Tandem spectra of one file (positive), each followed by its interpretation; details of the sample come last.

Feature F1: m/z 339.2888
strong (>30%): 69.070 [C5H9+] 81.070 [C6H9+] 83.086 [C6H11+] 95.085 [C7H11+] 97.101 [C7H13+] 109.101 [C8H13+] 339.290 [precursor]
medium (5-30%): 57.034 [C3H5O+] 67.054 [C5H7+] 121.101 [C9H13+]
-> Ion C21H39O3+, likely [M+H-H2O]+ of C21H40O4; structure open. Likely class: Glycerolipids. Estimated probability 0.98. It comes off at 6.6 min.

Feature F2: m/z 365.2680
strong (>30%): 123.044 [C7H7O2+] 347.258 [C22H35O3+] 365.269 [precursor]
medium (5-30%): 81.070 [C6H9+] 85.022 289.227
weak (<5%): 67.054 [C5H7+] 69.933 88.029
-> Ion C22H37O4+, likely [M+H]+ of C22H36O4; structure open. Estimated probability 0.97. It comes off at 6.6 min.

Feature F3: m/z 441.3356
strong (>30%): 95.085 [C7H11+] 119.085 [C9H11+] 121.101 [C9H13+] 175.148 [C13H19+] 177.164 [C13H21+] 187.148 [C14H19+] 189.164 [C14H21+] 201.163 [C15H21+] 203.179 [C15H23+] 233.153 [C15H21O2+]
-> Composition C29H45O3+; not identified further. Likely class: Prenol lipids. Estimated probability 1.00. It comes off at 6.5 min.

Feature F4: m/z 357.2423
strong (>30%): 81.070 [C6H9+] 95.085 [C7H11+] 107.085 [C8H11+] 109.101 [C8H13+] 121.101 [C9H13+] 317.177 335.190
medium (5-30%): 93.070 [C7H9+] 339.232 [C23H31O2+] 357.241 [precursor]
-> Composition C23H33O3+; not identified further. Estimated probability 0.99. It comes off at 6.4 min.

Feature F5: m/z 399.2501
strong (>30%): 55.055 [C4H7+] 57.070 [C4H9+] 83.086 [C6H11+] 101.096 [C6H13O+] 199.073 [C6H16O5P+] 299.161 [C12H28O6P+]
medium (5-30%): 59.049 [C3H7O+] 98.984 [H4O4P+] 124.999 [C2H6O4P+] 143.010 [C2H8O5P+]
-> C18H39O7P, seen as [M+H]+; assigned to Tri(butoxyethyl)phosphate, CCCCOCCOP(=O)(OCCOCCCC)OCCOCCCC. Likely class: Organic phosphoric acids and derivatives. Estimated probability 0.97. It comes off at 6.5 min.
Structure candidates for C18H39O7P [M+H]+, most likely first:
- Tri(butoxyethyl)phosphate, CCCCOCCOP(=O)(OCCOCCCC)OCCOCCCC, p=97%
- none of these, p=3%

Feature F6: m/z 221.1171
strong (>30%): 81.070 [C6H9+] 95.085 [C7H11+] 109.101 [C8H13+] 119.085 [C9H11+] 156.969 161.133 165.054 [C9H9O3+] 179.107 [C11H15O2+] 203.179 221.118 [precursor]
-> Composition C13H17O3+; not identified further. Estimated probability 0.94. It comes off at 6.4 min.

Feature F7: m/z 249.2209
strong (>30%): 69.070 [C5H9+] 81.033 [C5H5O+] 81.070 [C6H9+] 95.049 [C6H7O+] 95.085 [C7H11+] 151.112 [C10H15O+] 249.221 [precursor]
medium (5-30%): 67.054 [C5H7+] 93.070 [C7H9+] 109.101 [C8H13+]
-> Composition C17H29O+; not identified further. Estimated probability 1.00. It comes off at 6.6 min.

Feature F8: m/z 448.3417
strong (>30%): 60.081 [C3H10N+] 85.028 [C4H5O2+] 448.343 [precursor]
medium (5-30%): 67.055 [C5H7+] 81.070 [C6H9+] 91.054 [C7H7+] 95.085 [C7H11+] 121.101 [C9H13+] 255.211 273.221
-> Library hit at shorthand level: CAR 20:4 | C27H45NO4 | [M+H]+. Compound class: acylcarnitine. It comes off at 6.5 min.

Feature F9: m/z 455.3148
strong (>30%): 149.096 [C10H13O+]
medium (5-30%): 55.055 [C4H7+] 83.049 [C5H7O+] 95.086 [C7H11+] 119.085 [C9H11+] 159.117 [C12H15+] 185.132 [C14H17+] 187.148 [C14H19+] 409.309 [C28H41O2+] 437.303 [C29H41O3+]
-> Ion C29H43O4+, likely [M+H]+ of C29H42O4; structure open. Estimated probability 0.84. It comes off at 6.5 min.

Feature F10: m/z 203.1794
strong (>30%): 95.085 [C7H11+] 105.070 [C8H9+] 109.101 [C8H13+] 133.101 [C10H13+] 147.117 [C11H15+] 203.179 [precursor]
medium (5-30%): 107.085 [C8H11+] 119.085 [C9H11+] 121.101 [C9H13+] 161.133 [C12H17+]
-> Composition C15H23+; not identified further. Estimated probability 1.00. It comes off at 6.6 min.

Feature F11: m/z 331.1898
strong (>30%): 203.107 [C13H15O2+] 331.190 [precursor]
medium (5-30%): 60.999 76.040 89.859 95.085 [C7H11+] 109.101 [C8H13+] 129.874 146.172 243.137 [C16H19O2+]
-> Composition C20H27O4+; not identified further. Estimated probability 0.96. It comes off at 6.6 min.

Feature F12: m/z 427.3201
strong (>30%): 427.319 [precursor]
medium (5-30%): 81.070 [C6H9+] 95.085 [C7H11+] 107.085 [C8H11+] 109.101 [C8H13+] 119.085 [C9H11+] 175.148 [C13H19+] 201.164 [C15H21+] 203.143 [C14H19O+] 217.158 [C15H21O+]
-> Ion C28H43O3+, likely [M+H]+ of C28H42O3; structure open. Estimated probability 0.85. It comes off at 6.5 min.

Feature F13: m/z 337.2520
strong (>30%): 109.101 [C8H13+] 337.252 [precursor]
medium (5-30%): 95.085 [C7H11+] 107.086 [C8H11+] 121.101 [C9H13+] 133.101 [C10H13+] 135.116 [C10H15+] 145.101 [C11H13+] 175.148 [C13H19+] 319.242 [C24H31+]
-> Composition C24H33O+; not identified further. Estimated probability 0.99. It comes off at 6.4 min.

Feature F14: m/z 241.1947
strong (>30%): 185.132 [C14H17+] 241.195 [precursor]
medium (5-30%): 57.070 [C4H9+] 117.070 [C9H9+] 129.070 [C10H9+] 143.085 [C11H11+] 157.101 [C12H13+] 171.117 [C13H15+] 173.133 [C13H17+] 199.148 [C15H19+]
-> Composition C18H25+; not identified further. Estimated probability 0.99. It comes off at 6.6 min.

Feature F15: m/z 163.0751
strong (>30%): 105.033 [C7H5O+] 113.964
medium (5-30%): 72.937 81.070 [C6H9+] 93.070 [C7H9+] 100.024 107.085 [C8H11+] 121.101 131.974 163.076 [precursor]
-> Composition C10H11O2+; not identified further. Estimated probability 0.92. It comes off at 6.6 min.
Structure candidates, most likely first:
- Benzoylacetone, CC(=O)CC(=O)c1ccccc1 as [M+H]+, p=30%
- Allyl benzoate, C=CCOC(=O)c1ccccc1 as [M+H]+, p=6%
- 2-hydroxypropyl benzoate, CC(O)COC(=O)c1ccccc1 as [M+H-H2O]+, p=5%
- 3-hydroxypropyl benzoate, O=C(OCCCO)c1ccccc1 as [M+H-H2O]+, p=3%
- none of these, p=56%

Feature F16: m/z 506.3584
strong (>30%): 86.096 [C5H12N+] 104.107 [C5H14NO+] 125.000 [C2H6O4P+] 184.073 [C5H15NO4P+] 506.360 [precursor]
medium (5-30%): 60.081 [C3H10N+] 181.025 [C5H10O5P+] 240.100 [C8H19NO5P+] 418.309 [C22H45NO4P+]
weak (<5%): 95.086
-> Ion C26H53NO6P+, likely [M+H]+ of C26H52NO6P; structure open. Likely class: Glycerophospholipids. Estimated probability 0.93. It comes off at 6.6 min.

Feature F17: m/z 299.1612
strong (>30%): 55.055 [C4H7+] 57.070 [C4H9+] 83.085 [C6H11+] 101.096 [C6H13O+] 199.073 [C6H16O5P+]
medium (5-30%): 59.050 [C3H7O+] 98.985 [H4O4P+] 143.010 [C2H8O5P+] 253.194 299.161 [precursor]
-> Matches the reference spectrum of Bis(2-butoxyethyl) hydrogen phosphate. Formula C12H27O6P, ion [M+H]+, structure C(CCC)OCCOP(=O)(O)OCCOCCCC. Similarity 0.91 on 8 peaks. It comes off at 6.6 min.

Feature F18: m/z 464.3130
strong (>30%): 292.299 [C20H38N+] 310.309 [C20H40NO+]
medium (5-30%): 81.070 [C6H9+] 84.081 [C5H10N+] 95.086 [C7H11+] 109.101 [C8H13+] 311.312 390.276 [C20H41NO4P+] 446.302 [C23H45NO5P+] 464.313 [precursor]
-> Ion C23H47NO6P+, likely [M+H]+ of C23H46NO6P; structure open. Likely class: Glycerophospholipids. Estimated probability 0.96. It comes off at 6.6 min.
Structure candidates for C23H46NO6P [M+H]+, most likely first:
- CCCCCC=CCC=CCCCCCCCCNCCOP(=O)(O)OCC(O)CO (in silico), p=13%
- none of these, p=87%

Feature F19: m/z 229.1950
strong (>30%): 229.195 [precursor]
medium (5-30%): 81.070 [C6H9+] 107.085 [C8H11+] 119.085 [C9H11+] 121.101 [C9H13+] 135.117 [C10H15+] 147.116 [C11H15+] 159.117 [C12H15+] 173.133 [C13H17+] 187.148 [C14H19+]
-> Composition C17H25+; not identified further. Estimated probability 0.99. It comes off at 6.4 min.

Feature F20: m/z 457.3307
strong (>30%): 95.085 [C7H11+] 107.085 [C8H11+] 109.101 [C8H13+] 119.086 [C9H11+] 133.101 [C10H13+] 149.096 [C10H13O+] 173.132 [C13H17+] 175.148 [C13H19+] 177.163 [C13H21+] 187.148 [C14H19+]
-> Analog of Betulonic acid (C=C(C)C1CCC2(C(=O)O)CCC3(C)C(CCC4C5(C)CCC(=O)C(C)(C)C5CCC43C)C12); mass difference +1.9793, +O -CH2. Likely C29H44O4, observed as [M+H]+. Treat the relationship as a lead only. It comes off at 6.4 min.

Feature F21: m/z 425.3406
strong (>30%): 81.070 [C6H9+] 95.085 [C7H11+] 107.085 [C8H11+] 109.101 [C8H13+] 121.101 [C9H13+] 133.101 [C10H13+] 135.117 [C10H15+] 149.132 [C11H17+] 161.132 [C12H17+] 425.341 [precursor]
-> Composition C29H45O2+; not identified further. Estimated probability 1.00. It comes off at 6.4 min.

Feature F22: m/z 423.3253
strong (>30%): 85.028 [C4H5O2+] 95.085 [C7H11+] 119.085 [C9H11+] 121.101 [C9H13+] 145.101 [C11H13+] 161.132 [C12H17+] 175.148 [C13H19+] 187.148 [C14H19+] 201.164 [C15H21+] 423.324 [precursor]
-> Composition C29H43O2+; not identified further. Estimated probability 0.92. It comes off at 6.5 min.

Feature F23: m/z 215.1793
strong (>30%): 215.179 [precursor]
medium (5-30%): 105.070 [C8H9+] 107.085 [C8H11+] 119.085 [C9H11+] 131.085 [C10H11+] 133.101 [C10H13+] 145.101 [C11H13+] 151.939 159.117 [C12H15+] 173.132 [C13H17+]
-> Composition C16H23+; not identified further. Estimated probability 1.00. It comes off at 6.4 min.

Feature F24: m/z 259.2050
strong (>30%): 189.127 [C13H17O+] 259.205 [precursor]
medium (5-30%): 105.070 [C8H9+] 117.070 [C9H9+] 119.085 [C9H11+] 143.085 [C11H11+] 145.101 [C11H13+] 147.117 [C11H15+] 159.116 [C12H15+] 171.117 [C13H15+]
-> Composition C18H27O+; not identified further. Estimated probability 1.00. It comes off at 6.5 min.

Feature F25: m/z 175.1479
strong (>30%): 119.085 [C9H11+] 133.101 [C10H13+] 175.148 [precursor]
medium (5-30%): 81.070 [C6H9+] 91.054 [C7H7+] 93.070 [C7H9+] 95.085 [C7H11+] 105.070 [C8H9+] 107.085 [C8H11+] 147.117 [C11H15+]
-> Composition C13H19+; not identified further. Estimated probability 1.00. It comes off at 6.5 min.
Structure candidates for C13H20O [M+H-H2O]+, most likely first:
- 2,5,5-trimethyl-1,3,6,7-tetrahydronaphthalen-2-ol, CC1(O)CC=C2C(=CCCC2(C)C)C1, p=12%
- CC1=CC2=CC(O)CC(C)(C)C2CC1 (in silico), p=3%
- none of these, p=85%

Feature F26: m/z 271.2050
strong (>30%): 121.101 [C9H13+] 157.101 [C12H13+] 253.195 [C19H25+] 271.206 [precursor]
medium (5-30%): 69.070 [C5H9+] 95.085 [C7H11+] 107.085 [C8H11+] 109.101 [C8H13+] 147.117 [C11H15+] 159.117 [C12H15+]
-> Composition C19H27O+; not identified further. Likely class: Steroids and steroid derivatives. Estimated probability 1.00. It comes off at 6.5 min.

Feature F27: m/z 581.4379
strong (>30%): 311.218 [C16H32NaO4+] 581.439 [precursor]
medium (5-30%): 293.208 [C16H30NaO3+] 312.224
weak (<5%): 121.849 173.219 181.006 216.079 487.693 530.930
-> Ion C32H62NaO7+, likely [M+Na]+ of C32H62O7; structure open. Estimated probability 0.92. It comes off at 6.5 min.

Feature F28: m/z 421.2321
strong (>30%): 146.981 [C2H5NaO4P+] 321.143 [C12H27NaO6P+] 421.232 [precursor]
medium (5-30%): 165.091 [C10H13O2+] 203.044 [C6H13NaO4P+] 221.055 [C6H15NaO5P+]
weak (<5%): 107.085 121.101
-> Ion C18H39NaO7P+, likely [M+Na]+ of C18H39O7P; structure open. Likely class: Organic phosphoric acids and derivatives. Estimated probability 0.99. It comes off at 6.6 min.
Structure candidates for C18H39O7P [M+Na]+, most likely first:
- Tri(butoxyethyl)phosphate, CCCCOCCOP(=O)(OCCOCCCC)OCCOCCCC, p=17%
- none of these, p=83%

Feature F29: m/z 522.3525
strong (>30%): 104.107 [C5H14NO+] 184.073 [C5H15NO4P+]
medium (5-30%): 60.081 [C3H10N+] 86.096 [C5H12N+] 125.000 [C2H6O4P+] 480.315 481.323 522.356 [precursor]
weak (<5%): 504.347
-> [M+H]+ of LPC 18:1, C26H52NO7P (rule-based lipid annotation). The chain is known only by its carbons and double bonds. It comes off at 6.4 min.

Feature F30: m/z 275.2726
strong (>30%): 81.070 [C6H9+] 93.070 [C7H9+] 95.085 [C7H11+] 107.085 [C8H11+] 109.101 [C8H13+] 121.101 [C9H13+] 135.116 [C10H15+] 149.132 [C11H17+] 163.148 [C12H19+] 275.273 [precursor]
-> Composition C20H35+; not identified further. Estimated probability 1.00. It comes off at 6.4 min.

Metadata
Organism or sample type: Mus musculus
Instrument: Q Exactive
Latitude and longitude as deposited: 42.06 N, 87.67 W
Material: stool
Method: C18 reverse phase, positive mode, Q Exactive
Extract: methanol-water (1:1)
Time: pre sleep deprivation
Treatment: BBS (control)
Strain: C57BL/6N
Sleep: ad libitum
Study: ONR Primary - Stool
